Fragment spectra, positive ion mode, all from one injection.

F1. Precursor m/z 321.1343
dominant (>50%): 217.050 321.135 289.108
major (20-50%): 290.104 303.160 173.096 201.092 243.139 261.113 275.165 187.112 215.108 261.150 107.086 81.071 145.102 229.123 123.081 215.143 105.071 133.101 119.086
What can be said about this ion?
Likely formula C17H20O6 ([M+H]+, ion C17H21O6+). RT = 8.4 min.
Peaks: 321.135 = precursor; 289.108 = C16H17O5+ (loss of CH4O); 261.113 = C15H17O4+ (loss of C2H4O2); 243.139 = C16H19O2+ (loss of CH2O4); 229.123 = C15H17O2+ (loss of C2H4O4); 217.050 = C12H9O4+ (loss of C5H12O2); 215.143 = C15H19O+ (loss of C2H2O5); 215.108 = C14H15O2+ (loss of C3H6O4); 201.092 = C13H13O2+ (loss of C4H8O4); 187.112 = C13H15O+ (loss of C4H6O5); 173.096 = C12H13O+ (loss of C5H8O5); 145.102 = C11H13+ (loss of C6H8O6); 119.086 = C9H11+; 107.086 = C8H11+; 105.071 = C8H9+; 81.071 = C6H9+

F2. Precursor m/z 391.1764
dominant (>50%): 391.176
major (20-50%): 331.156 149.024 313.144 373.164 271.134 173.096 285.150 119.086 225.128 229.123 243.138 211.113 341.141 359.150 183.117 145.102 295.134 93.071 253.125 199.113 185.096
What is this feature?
Likely formula C21H26O7 ([M+H]+, ion C21H27O7+). RT = 7.7 min.
Peaks: 391.176 = precursor; 373.164 = C21H25O6+ (loss of H2O); 359.150 = C20H23O6+ (loss of CH4O); 341.141 = C20H21O5+ (loss of CH6O2); 331.156 = C19H23O5+ (loss of C2H4O2); 313.144 = C19H21O4+ (loss of C2H6O3); 295.134 = C19H19O3+ (loss of C2H8O4); 285.150 = C18H21O3+ (loss of C3H6O4); 271.134 = C17H19O3+ (loss of C4H8O4); 253.125 = C17H17O2+ (loss of C4H10O5); 243.138 = C16H19O2+ (loss of C5H8O5); 229.123 = C15H17O2+ (loss of C6H10O5); 225.128 = C16H17O+ (loss of C5H10O6); 211.113 = C15H15O+ (loss of C6H12O6); 199.113 = C14H15O+ (loss of C7H12O6); 185.096 = C13H13O+; 183.117 = C14H15+; 173.096 = C12H13O+; 149.024 = C8H5O3+; 145.102 = C11H13+; 119.086 = C9H11+; 93.071 = C7H9+

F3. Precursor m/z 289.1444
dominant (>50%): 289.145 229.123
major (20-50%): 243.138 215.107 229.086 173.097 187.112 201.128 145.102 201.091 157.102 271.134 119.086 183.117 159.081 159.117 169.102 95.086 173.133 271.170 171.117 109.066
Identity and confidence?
Composition C17H21O4+; not identified further. RT = 7.9 min.
Peaks: 289.145 = precursor; 271.134 = C17H19O3+ (loss of H2O); 243.138 = C16H19O2+ (loss of CH2O2); 229.123 = C15H17O2+ (loss of C2H4O2); 229.086 = C14H13O3+ (loss of C3H8O); 215.107 = C14H15O2+ (loss of C3H6O2); 201.128 = C14H17O+ (loss of C3H4O3); 201.091 = C13H13O2+ (loss of C4H8O2); 187.112 = C13H15O+ (loss of C4H6O3); 183.117 = C14H15+ (loss of C3H6O4); 173.133 = C13H17+ (loss of C4H4O4); 173.097 = C12H13O+ (loss of C5H8O3); 171.117 = C13H15+ (loss of C4H6O4); 169.102 = C13H13+ (loss of C4H8O4); 159.117 = C12H15+ (loss of C5H6O4); 159.081 = C11H11O+ (loss of C6H10O3); 157.102 = C12H13+ (loss of C5H8O4); 145.102 = C11H13+ (loss of C6H8O4); 119.086 = C9H11+ (loss of C8H10O4); 109.066 = C7H9O+ (loss of C10H12O3); 95.086 = C7H11+ (loss of C10H10O4)

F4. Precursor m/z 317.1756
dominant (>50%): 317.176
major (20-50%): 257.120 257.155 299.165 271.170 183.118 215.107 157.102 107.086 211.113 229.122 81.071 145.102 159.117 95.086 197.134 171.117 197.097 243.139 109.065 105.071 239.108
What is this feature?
Composition C19H25O4+; not identified further. RT = 8.5 min.
Peaks: 317.176 = precursor; 299.165 = C19H23O3+ (loss of H2O); 271.170 = C18H23O2+ (loss of CH2O2); 257.155 = C17H21O2+ (loss of C2H4O2); 257.120 = C16H17O3+ (loss of C3H8O); 243.139 = C16H19O2+ (loss of C3H6O2); 239.108 = C16H15O2+ (loss of C3H10O2); 229.122 = C15H17O2+ (loss of C4H8O2); 215.107 = C14H15O2+ (loss of C5H10O2); 211.113 = C15H15O+ (loss of C4H10O3); 197.134 = C15H17+ (loss of C4H8O4); 197.097 = C14H13O+ (loss of C5H12O3); 183.118 = C14H15+ (loss of C5H10O4); 171.117 = C13H15+ (loss of C6H10O4); 159.117 = C12H15+ (loss of C7H10O4); 157.102 = C12H13+ (loss of C7H12O4); 145.102 = C11H13+ (loss of C8H12O4); 109.065 = C7H9O+; 107.086 = C8H11+; 105.071 = C8H9+; 95.086 = C7H11+; 81.071 = C6H9+

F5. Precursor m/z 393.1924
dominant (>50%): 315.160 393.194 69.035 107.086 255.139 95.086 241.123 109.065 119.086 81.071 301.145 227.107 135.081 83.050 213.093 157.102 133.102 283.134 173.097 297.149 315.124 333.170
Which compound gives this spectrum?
Composition C21H29O7+; not identified further. RT = 8.3 min.
Peaks: 393.194 = precursor; 333.170 = C19H25O5+ (loss of C2H4O2); 315.160 = C19H23O4+ (loss of C2H6O3); 315.124 = C18H19O5+ (loss of C3H10O2); 301.145 = C18H21O4+ (loss of C3H8O3); 297.149 = C19H21O3+ (loss of C2H8O4); 283.134 = C18H19O3+ (loss of C3H10O4); 255.139 = C17H19O2+ (loss of C4H10O5); 241.123 = C16H17O2+ (loss of C5H12O5); 227.107 = C15H15O2+ (loss of C6H14O5); 213.093 = C14H13O2+ (loss of C7H16O5); 173.097 = C12H13O+; 157.102 = C12H13+; 135.081 = C9H11O+; 119.086 = C9H11+; 109.065 = C7H9O+; 107.086 = C8H11+; 95.086 = C7H11+; 83.050 = C5H7O+; 81.071 = C6H9+; 69.035 = C4H5O+

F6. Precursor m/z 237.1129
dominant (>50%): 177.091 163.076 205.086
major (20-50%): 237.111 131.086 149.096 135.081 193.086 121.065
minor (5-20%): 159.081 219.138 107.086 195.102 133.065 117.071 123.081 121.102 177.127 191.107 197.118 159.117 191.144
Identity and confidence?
Composition C13H17O4+; not identified further. RT = 8.2 min.
Peaks: 237.111 = precursor; 205.086 = C12H13O3+ (loss of CH4O); 195.102 = C11H15O3+ (loss of C2H2O); 193.086 = C11H13O3+ (loss of C2H4O); 191.107 = C12H15O2+ (loss of CH2O2); 177.091 = C11H13O2+ (loss of C2H4O2); 163.076 = C10H11O2+ (loss of C3H6O2); 159.117 = C12H15+ (loss of CH2O4); 159.081 = C11H11O+ (loss of C2H6O3); 149.096 = C10H13O+ (loss of C3H4O3); 135.081 = C9H11O+ (loss of C4H6O3); 133.065 = C9H9O+ (loss of C4H8O3); 131.086 = C10H11+ (loss of C3H6O4); 121.065 = C8H9O+ (loss of C5H8O3); 117.071 = C9H9+ (loss of C4H8O4); 107.086 = C8H11+ (loss of C5H6O4)

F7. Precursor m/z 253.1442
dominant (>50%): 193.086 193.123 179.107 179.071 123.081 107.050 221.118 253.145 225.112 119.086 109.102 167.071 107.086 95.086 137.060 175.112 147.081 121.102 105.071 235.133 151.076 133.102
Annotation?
Composition C14H21O4+; not identified further. RT = 8.6 min.
Peaks: 253.145 = precursor; 235.133 = C14H19O3+ (loss of H2O); 225.112 = C12H17O4+ (loss of C2H4); 221.118 = C13H17O3+ (loss of CH4O); 193.123 = C12H17O2+ (loss of C2H4O2); 193.086 = C11H13O3+ (loss of C3H8O); 179.107 = C11H15O2+ (loss of C3H6O2); 179.071 = C10H11O3+ (loss of C4H10O); 175.112 = C12H15O+ (loss of C2H6O3); 167.071 = C9H11O3+ (loss of C5H10O); 151.076 = C9H11O2+ (loss of C5H10O2); 147.081 = C10H11O+ (loss of C4H10O3); 137.060 = C8H9O2+ (loss of C6H12O2); 119.086 = C9H11+ (loss of C5H10O4); 109.102 = C8H13+ (loss of C6H8O4); 107.086 = C8H11+ (loss of C6H10O4); 107.050 = C7H7O+ (loss of C7H14O3); 105.071 = C8H9+ (loss of C6H12O4); 95.086 = C7H11+ (loss of C7H10O4)

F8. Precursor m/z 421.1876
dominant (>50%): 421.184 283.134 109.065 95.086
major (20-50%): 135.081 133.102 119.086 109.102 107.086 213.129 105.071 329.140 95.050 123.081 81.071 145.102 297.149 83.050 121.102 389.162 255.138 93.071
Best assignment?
Composition C22H29O8+; not identified further. RT = 8.4 min.
Peaks: 421.184 = precursor; 389.162 = C21H25O7+ (loss of CH4O); 329.140 = C19H21O5+ (loss of C3H8O3); 297.149 = C19H21O3+ (loss of C3H8O5); 283.134 = C18H19O3+ (loss of C4H10O5); 255.138 = C17H19O2+ (loss of C5H10O6); 213.129 = C15H17O+; 145.102 = C11H13+; 135.081 = C9H11O+; 119.086 = C9H11+; 109.102 = C8H13+; 109.065 = C7H9O+; 107.086 = C8H11+; 105.071 = C8H9+; 95.086 = C7H11+; 95.050 = C6H7O+; 93.071 = C7H9+; 83.050 = C5H7O+; 81.071 = C6H9+

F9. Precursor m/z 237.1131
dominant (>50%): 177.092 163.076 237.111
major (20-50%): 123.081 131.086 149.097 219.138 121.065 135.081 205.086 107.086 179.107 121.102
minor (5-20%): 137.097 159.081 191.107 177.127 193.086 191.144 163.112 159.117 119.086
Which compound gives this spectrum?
No annotation. RT = 8.4 min

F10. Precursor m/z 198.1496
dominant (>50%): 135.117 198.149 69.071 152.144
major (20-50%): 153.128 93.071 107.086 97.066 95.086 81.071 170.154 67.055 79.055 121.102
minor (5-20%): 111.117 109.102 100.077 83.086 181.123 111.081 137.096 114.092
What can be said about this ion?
Composition C11H20NO2+; not identified further. RT = 7.9 min.
Peaks: 198.149 = precursor; 181.123 = C11H17O2+ (loss of NH3); 170.154 = C10H20NO+ (loss of CO); 153.128 = C10H17O+ (loss of CH3NO); 152.144 = C10H18N+ (loss of CH2O2); 137.096 = C9H13O+ (loss of C2H7NO); 135.117 = C10H15+ (loss of CH5NO2); 114.092 = C6H12NO+ (loss of C5H8O); 111.117 = C8H15+ (loss of C3H5NO2); 111.081 = C7H11O+ (loss of C4H9NO); 109.102 = C8H13+ (loss of C3H7NO2); 107.086 = C8H11+ (loss of C3H9NO2); 100.077 = C5H10NO+ (loss of C6H10O); 97.066 = C6H9O+ (loss of C5H11NO); 95.086 = C7H11+ (loss of C4H9NO2); 93.071 = C7H9+ (loss of C4H11NO2); 83.086 = C6H11+ (loss of C5H9NO2); 81.071 = C6H9+ (loss of C5H11NO2); 79.055 = C6H7+ (loss of C5H13NO2); 69.071 = C5H9+ (loss of C6H11NO2); 67.055 = C5H7+ (loss of C6H13NO2)

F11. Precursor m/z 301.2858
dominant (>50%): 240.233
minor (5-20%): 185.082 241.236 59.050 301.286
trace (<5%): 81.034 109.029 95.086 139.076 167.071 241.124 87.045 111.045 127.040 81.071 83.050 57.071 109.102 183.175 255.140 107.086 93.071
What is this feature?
Likely formula C17H36N2O2 ([M+H]+, ion C17H37N2O2+). RT = 8.1 min.
Peaks: 301.286 = precursor; 240.233 = C15H30NO+ (loss of C2H7NO); 59.050 = C3H7O+
Chance of each structure for C17H36N2O2 [M+H]+: lauramidopropyl dimethylamine oxide, CCCCCCCCCCCC(=O)NCCC[N+](C)(C)[O-] 26%; something else 74%

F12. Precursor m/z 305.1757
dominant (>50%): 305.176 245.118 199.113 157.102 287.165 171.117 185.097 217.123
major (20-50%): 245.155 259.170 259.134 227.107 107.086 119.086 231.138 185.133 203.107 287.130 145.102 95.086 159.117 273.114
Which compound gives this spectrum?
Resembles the [M+H]+ spectrum of Damsin (C=C1C(=O)OC2C1CCC(C)C1CCC(=O)C12C, m/z 249.1485); the precursor differs by +C3H4O. Likely C18H24O4, observed as [M+H]+. Treat the relationship as a lead only. RT = 7.9 min.
Peaks: 305.176 = precursor; 287.165 = C18H23O3+ (loss of H2O); 259.170 = C17H23O2+ (loss of CH2O2); 245.155 = C16H21O2+ (loss of C2H4O2); 245.118 = C15H17O3+ (loss of C3H8O); 231.138 = C15H19O2+ (loss of C3H6O2); 227.107 = C15H15O2+ (loss of C3H10O2); 217.123 = C14H17O2+ (loss of C4H8O2); 203.107 = C13H15O2+ (loss of C5H10O2); 199.113 = C14H15O+ (loss of C4H10O3); 185.133 = C14H17+ (loss of C4H8O4); 185.097 = C13H13O+ (loss of C5H12O3); 171.117 = C13H15+ (loss of C5H10O4); 159.117 = C12H15+ (loss of C6H10O4); 157.102 = C12H13+ (loss of C6H12O4); 145.102 = C11H13+ (loss of C7H12O4); 119.086 = C9H11+ (loss of C9H14O4); 107.086 = C8H11+ (loss of C10H14O4); 95.086 = C7H11+

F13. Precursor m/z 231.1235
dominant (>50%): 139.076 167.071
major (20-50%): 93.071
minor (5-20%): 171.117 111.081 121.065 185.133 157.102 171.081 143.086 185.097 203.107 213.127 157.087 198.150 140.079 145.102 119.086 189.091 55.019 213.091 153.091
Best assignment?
Likely formula C11H18O5 ([M+H]+, ion C11H19O5+). RT = 8.1 min.
Peaks: 167.071 = C9H11O3+ (loss of C2H8O2); 157.087 = C8H13O3+ (loss of C3H6O2); 153.091 = C9H13O2+ (loss of C2H6O3); 139.076 = C8H11O2+ (loss of C3H8O3); 121.065 = C8H9O+ (loss of C3H10O4); 119.086 = C9H11+ (loss of C2H8O5); 111.081 = C7H11O+ (loss of C4H8O4); 93.071 = C7H9+ (loss of C4H10O5)
Chance of each structure for C11H18O5 [M+H]+: dimethyl 4-oxononanedioate, COC(=O)CCCCC(=O)CCC(=O)OC 17%; something else 83%

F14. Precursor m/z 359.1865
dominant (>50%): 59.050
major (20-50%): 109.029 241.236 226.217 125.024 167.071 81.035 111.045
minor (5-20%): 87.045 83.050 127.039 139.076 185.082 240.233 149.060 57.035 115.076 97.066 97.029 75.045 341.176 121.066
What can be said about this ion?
Composition C21H27O5+; not identified further. RT = 8.3 min.
Peaks: 341.176 = C21H25O4+ (loss of H2O); 185.082 = C9H13O4+ (loss of C12H14O); 167.071 = C9H11O3+ (loss of C12H16O2); 149.060 = C9H9O2+; 139.076 = C8H11O2+; 127.039 = C6H7O3+; 125.024 = C6H5O3+; 121.066 = C8H9O+; 115.076 = C6H11O2+; 111.045 = C6H7O2+; 109.029 = C6H5O2+; 97.066 = C6H9O+; 97.029 = C5H5O2+; 87.045 = C4H7O2+; 83.050 = C5H7O+; 81.035 = C5H5O+; 75.045 = C3H7O2+; 59.050 = C3H7O+; 57.035 = C3H5O+

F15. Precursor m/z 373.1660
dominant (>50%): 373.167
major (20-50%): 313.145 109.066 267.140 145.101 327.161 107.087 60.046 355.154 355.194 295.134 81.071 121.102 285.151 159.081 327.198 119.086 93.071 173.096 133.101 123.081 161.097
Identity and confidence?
Composition C21H25O6+; not identified further. RT = 7.7 min.
Peaks: 373.167 = precursor; 355.154 = C21H23O5+ (loss of H2O); 327.161 = C20H23O4+ (loss of CH2O2); 313.145 = C19H21O4+ (loss of C2H4O2); 295.134 = C19H19O3+ (loss of C2H6O3); 285.151 = C18H21O3+ (loss of C3H4O3); 267.140 = C18H19O2+ (loss of C3H6O4); 173.096 = C12H13O+; 161.097 = C11H13O+; 159.081 = C11H11O+; 145.101 = C11H13+; 119.086 = C9H11+; 109.066 = C7H9O+; 107.087 = C8H11+; 93.071 = C7H9+; 81.071 = C6H9+

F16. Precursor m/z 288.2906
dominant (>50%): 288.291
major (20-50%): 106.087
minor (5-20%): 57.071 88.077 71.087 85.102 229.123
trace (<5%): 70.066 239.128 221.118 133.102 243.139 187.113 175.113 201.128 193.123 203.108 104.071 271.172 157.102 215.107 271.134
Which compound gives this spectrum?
Composition C17H38NO2+; not identified further. RT = 8.1 min.
Peaks: 288.291 = precursor; 106.087 = C4H12NO2+ (loss of C13H26); 104.071 = C4H10NO2+ (loss of C13H28); 88.077 = C4H10NO+; 85.102 = C6H13+; 71.087 = C5H11+; 70.066 = C4H8N+; 57.071 = C4H9+
Chance of each structure for C17H34O2 [M+NH4]+: Methyl hexadecanoate, CCCCCCCCCCCCCCCC(=O)OC 24%; FA 17:0, CCCCCCCCCCCCCCCCC(=O)O 13%; something else 63%

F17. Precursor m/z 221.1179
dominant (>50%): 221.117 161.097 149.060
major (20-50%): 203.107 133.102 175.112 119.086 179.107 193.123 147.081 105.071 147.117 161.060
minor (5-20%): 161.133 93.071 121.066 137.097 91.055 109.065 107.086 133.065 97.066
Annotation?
Composition C13H17O3+; not identified further. RT = 8.1 min.
Peaks: 221.117 = precursor; 203.107 = C13H15O2+ (loss of H2O); 193.123 = C12H17O2+ (loss of CO); 179.107 = C11H15O2+ (loss of C2H2O); 175.112 = C12H15O+ (loss of CH2O2); 161.097 = C11H13O+ (loss of C2H4O2); 161.060 = C10H9O2+ (loss of C3H8O); 149.060 = C9H9O2+ (loss of C4H8O); 147.117 = C11H15+ (loss of C2H2O3); 147.081 = C10H11O+ (loss of C3H6O2); 137.097 = C9H13O+ (loss of C4H4O2); 133.065 = C9H9O+ (loss of C4H8O2); 121.066 = C8H9O+ (loss of C5H8O2); 119.086 = C9H11+ (loss of C4H6O3); 109.065 = C7H9O+ (loss of C6H8O2); 107.086 = C8H11+ (loss of C5H6O3); 105.071 = C8H9+ (loss of C5H8O3); 97.066 = C6H9O+ (loss of C7H8O2); 93.071 = C7H9+ (loss of C6H8O3); 91.055 = C7H7+ (loss of C6H10O3)

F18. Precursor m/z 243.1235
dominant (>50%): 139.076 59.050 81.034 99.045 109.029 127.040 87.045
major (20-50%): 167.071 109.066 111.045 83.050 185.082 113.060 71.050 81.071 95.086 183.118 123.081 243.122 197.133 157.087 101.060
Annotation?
Composition C12H19O5+; not identified further. RT = 8.6 min.
Peaks: 243.122 = precursor; 185.082 = C9H13O4+ (loss of C3H6O); 167.071 = C9H11O3+ (loss of C3H8O2); 157.087 = C8H13O3+ (loss of C4H6O2); 139.076 = C8H11O2+ (loss of C4H8O3); 127.040 = C6H7O3+ (loss of C6H12O2); 113.060 = C6H9O2+ (loss of C6H10O3); 111.045 = C6H7O2+ (loss of C6H12O3); 109.066 = C7H9O+ (loss of C5H10O4); 109.029 = C6H5O2+ (loss of C6H14O3); 101.060 = C5H9O2+ (loss of C7H10O3); 99.045 = C5H7O2+ (loss of C7H12O3); 95.086 = C7H11+ (loss of C5H8O5); 87.045 = C4H7O2+ (loss of C8H12O3); 83.050 = C5H7O+ (loss of C7H12O4); 81.071 = C6H9+ (loss of C6H10O5); 81.034 = C5H5O+ (loss of C7H14O4); 71.050 = C4H7O+ (loss of C8H12O4); 59.050 = C3H7O+ (loss of C9H12O4)
Chance of each structure for C12H18O5 [M+H]+: CC1(C)OC2CC3OC(C)(C)OC3C(=O)C2O1 10%; something else 90%

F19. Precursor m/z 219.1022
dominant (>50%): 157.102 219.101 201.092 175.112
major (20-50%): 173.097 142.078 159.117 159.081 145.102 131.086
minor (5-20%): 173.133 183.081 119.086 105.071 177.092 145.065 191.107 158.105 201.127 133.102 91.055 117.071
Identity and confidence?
Composition C13H15O3+; not identified further. RT = 7.9 min.
Peaks: 219.101 = precursor; 201.092 = C13H13O2+ (loss of H2O); 191.107 = C12H15O2+ (loss of CO); 183.081 = C13H11O+ (loss of 2 H2O); 177.092 = C11H13O2+ (loss of C2H2O); 175.112 = C12H15O+ (loss of CO2); 173.097 = C12H13O+ (loss of CH2O2); 159.081 = C11H11O+ (loss of C2H4O2); 157.102 = C12H13+ (loss of CH2O3); 145.102 = C11H13+ (loss of C2H2O3); 145.065 = C10H9O+ (loss of C3H6O2); 142.078 = C11H10+•; 131.086 = C10H11+ (loss of C3H4O3); 119.086 = C9H11+ (loss of C4H4O3); 117.071 = C9H9+ (loss of C4H6O3); 105.071 = C8H9+ (loss of C5H6O3); 91.055 = C7H7+ (loss of C6H8O3)

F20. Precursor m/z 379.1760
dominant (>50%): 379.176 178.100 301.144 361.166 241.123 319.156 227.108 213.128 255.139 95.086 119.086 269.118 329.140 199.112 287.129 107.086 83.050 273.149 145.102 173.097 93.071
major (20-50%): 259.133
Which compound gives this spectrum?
Likely formula C20H26O7 ([M+H]+, ion C20H27O7+). RT = 8.1 min.
Peaks: 379.176 = precursor; 361.166 = C20H25O6+ (loss of H2O); 329.140 = C19H21O5+ (loss of CH6O2); 319.156 = C18H23O5+ (loss of C2H4O2); 301.144 = C18H21O4+ (loss of C2H6O3); 287.129 = C17H19O4+ (loss of C3H8O3); 273.149 = C17H21O3+ (loss of C3H6O4); 269.118 = C17H17O3+ (loss of C3H10O4); 259.133 = C16H19O3+ (loss of C4H8O4); 255.139 = C17H19O2+ (loss of C3H8O5); 241.123 = C16H17O2+ (loss of C4H10O5); 227.108 = C15H15O2+ (loss of C5H12O5); 213.128 = C15H17O+ (loss of C5H10O6); 199.112 = C14H15O+ (loss of C6H12O6); 178.100 = C11H14O2+•; 173.097 = C12H13O+; 145.102 = C11H13+; 119.086 = C9H11+; 107.086 = C8H11+; 95.086 = C7H11+; 93.071 = C7H9+; 83.050 = C5H7O+

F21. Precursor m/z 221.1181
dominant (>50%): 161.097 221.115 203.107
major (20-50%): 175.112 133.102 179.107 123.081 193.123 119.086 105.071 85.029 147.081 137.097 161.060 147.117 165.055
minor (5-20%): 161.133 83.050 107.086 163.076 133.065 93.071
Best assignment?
No confident match or formula. RT = 8.3 min

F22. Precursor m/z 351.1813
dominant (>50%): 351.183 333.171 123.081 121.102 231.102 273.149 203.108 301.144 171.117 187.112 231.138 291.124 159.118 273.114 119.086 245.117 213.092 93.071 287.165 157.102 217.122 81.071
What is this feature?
Likely formula C19H26O6 ([M+H]+, ion C19H27O6+). RT = 8.6 min.
Peaks: 351.183 = precursor; 333.171 = C19H25O5+ (loss of H2O); 301.144 = C18H21O4+ (loss of CH6O2); 291.124 = C16H19O5+ (loss of C3H8O); 287.165 = C18H23O3+ (loss of CH2O2 + H2O); 273.149 = C17H21O3+ (loss of C2H6O3); 273.114 = C16H17O4+ (loss of C3H10O2); 245.117 = C15H17O3+ (loss of C4H10O3); 231.138 = C15H19O2+ (loss of C4H8O4); 231.102 = C14H15O3+ (loss of C5H12O3); 217.122 = C14H17O2+ (loss of C5H10O4); 203.108 = C13H15O2+ (loss of C6H12O4); 187.112 = C13H15O+ (loss of C6H12O5); 171.117 = C13H15+ (loss of C6H12O6); 159.118 = C12H15+ (loss of C7H12O6); 157.102 = C12H13+ (loss of C7H14O6); 119.086 = C9H11+; 93.071 = C7H9+; 81.071 = C6H9+
Chance of each structure for C19H26O6 [M+H]+: Paecilomycine A, C=C1CC2OC(=O)C(C)C2C(C)(CC(=O)O)C1CCC(C)=CC(=O)O 5%; COC1C2OC(=O)C(C2C(C)C)C2C3OC3C3(CC(=O)C(C)O3)C12C (in silico) 5%; something else 90%

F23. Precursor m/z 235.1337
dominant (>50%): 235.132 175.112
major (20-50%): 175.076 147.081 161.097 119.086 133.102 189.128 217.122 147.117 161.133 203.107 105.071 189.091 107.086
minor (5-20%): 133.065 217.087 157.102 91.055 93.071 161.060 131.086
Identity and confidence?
Unassigned. RT = 8.0 min

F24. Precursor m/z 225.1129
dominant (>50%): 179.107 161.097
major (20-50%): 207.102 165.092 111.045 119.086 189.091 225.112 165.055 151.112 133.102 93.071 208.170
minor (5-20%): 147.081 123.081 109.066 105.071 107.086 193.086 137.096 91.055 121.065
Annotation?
Likely formula C12H16O4 ([M+H]+, ion C12H17O4+). RT = 7.6 min.
Peaks: 225.112 = precursor; 207.102 = C12H15O3+ (loss of H2O); 193.086 = C11H13O3+ (loss of CH4O); 189.091 = C12H13O2+ (loss of 2 H2O); 179.107 = C11H15O2+ (loss of CH2O2); 165.092 = C10H13O2+ (loss of C2H4O2); 165.055 = C9H9O3+ (loss of C3H8O); 161.097 = C11H13O+ (loss of CH2O2 + H2O); 151.112 = C10H15O+ (loss of C2H2O3); 147.081 = C10H11O+ (loss of C2H6O3); 137.096 = C9H13O+ (loss of C3H4O3); 121.065 = C8H9O+ (loss of C4H8O3); 119.086 = C9H11+ (loss of C3H6O4); 111.045 = C6H7O2+ (loss of C6H10O2); 109.066 = C7H9O+ (loss of C5H8O3); 107.086 = C8H11+ (loss of C4H6O4); 105.071 = C8H9+ (loss of C4H8O4); 93.071 = C7H9+ (loss of C5H8O4); 91.055 = C7H7+ (loss of C5H10O4)

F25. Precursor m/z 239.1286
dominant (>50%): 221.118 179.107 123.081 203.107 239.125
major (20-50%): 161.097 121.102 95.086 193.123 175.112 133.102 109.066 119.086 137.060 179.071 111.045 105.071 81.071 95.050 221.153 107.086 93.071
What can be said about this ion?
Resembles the [M+H]+ spectrum of Methyl jasmonate (CCC=CCC1C(=O)CCC1CC(=O)OC, m/z 225.1485); the precursor differs by +O -H2. Ion C13H19O4+, neutral C13H18O4. The formula is firmer than the structure. RT = 8.1 min.
Peaks: 221.118 = C13H17O3+ (loss of H2O); 203.107 = C13H15O2+ (loss of 2 H2O); 193.123 = C12H17O2+ (loss of CH2O2); 179.107 = C11H15O2+ (loss of C2H4O2); 179.071 = C10H11O3+ (loss of C3H8O); 175.112 = C12H15O+ (loss of CH2O2 + H2O); 161.097 = C11H13O+ (loss of C2H6O3); 137.060 = C8H9O2+ (loss of C5H10O2); 119.086 = C9H11+ (loss of C4H8O4); 111.045 = C6H7O2+ (loss of C7H12O2); 109.066 = C7H9O+ (loss of C6H10O3); 107.086 = C8H11+ (loss of C5H8O4); 105.071 = C8H9+ (loss of C5H10O4); 95.086 = C7H11+ (loss of C6H8O4); 95.050 = C6H7O+ (loss of C7H12O3); 93.071 = C7H9+ (loss of C6H10O4); 81.071 = C6H9+ (loss of C7H10O4)

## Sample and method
Listed for the study as a whole: Synechococcus, environmental samples
Acquired on: Q Exactive
Method: Pos mode, MS2
Dataset: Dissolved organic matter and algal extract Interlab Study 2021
